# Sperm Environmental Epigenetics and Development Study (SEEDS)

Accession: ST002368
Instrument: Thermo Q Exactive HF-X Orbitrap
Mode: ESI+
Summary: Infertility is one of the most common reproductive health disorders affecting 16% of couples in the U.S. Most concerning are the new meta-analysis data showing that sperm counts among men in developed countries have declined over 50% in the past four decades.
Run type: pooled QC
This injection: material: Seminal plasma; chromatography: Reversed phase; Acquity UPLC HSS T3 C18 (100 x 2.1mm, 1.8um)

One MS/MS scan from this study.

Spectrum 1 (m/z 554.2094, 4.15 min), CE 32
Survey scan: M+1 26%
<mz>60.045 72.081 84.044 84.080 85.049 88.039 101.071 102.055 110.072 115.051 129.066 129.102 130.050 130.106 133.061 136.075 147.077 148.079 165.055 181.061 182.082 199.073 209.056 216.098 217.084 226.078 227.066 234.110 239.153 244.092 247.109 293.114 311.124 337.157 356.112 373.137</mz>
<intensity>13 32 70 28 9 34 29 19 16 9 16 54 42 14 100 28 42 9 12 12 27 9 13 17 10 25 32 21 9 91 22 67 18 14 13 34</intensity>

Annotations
1 (554.2094): Likely formula C23H31N5O11 ([M+H]+, ion C23H32N5O11+). Likely class: Polypeptides.
Candidates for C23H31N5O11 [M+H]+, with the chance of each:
  0.15 NC(=O)CCC(NC(=O)C(N)CC(=O)O)C(=O)NC(CCC(=O)O)C(=O)NC(Cc1ccc(O)cc1)C(=O)O (in silico)
  0.85 none of these
Assigned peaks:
  356.112 C19H18NO6+
  311.124 C14H19N2O6+
  293.114 C14H17N2O5+
  244.092 C9H14N3O5+
  227.066 C9H11N2O5+
  217.084 C11H11N3O2+•
  216.098 C8H14N3O4+
  209.056 C9H9N2O4+
  182.082 C9H12NO3+
  181.061 C8H9N2O3+
  165.055 C9H9O3+
  147.077 C5H11N2O3+
  136.075 C8H10NO+
  133.061 C4H9N2O3+
  130.050 C5H8NO3+
  129.102 C6H13N2O+
  129.066 C5H9N2O2+
  115.051 C4H7N2O2+
  110.072 C5H8N3+
  102.055 C4H8NO2+
  101.071 C4H9N2O+
  88.039 C3H6NO2+
  84.080 C5H10N+
  84.044 C4H6NO+
  72.081 C4H10N+
  60.045 C2H6NO+
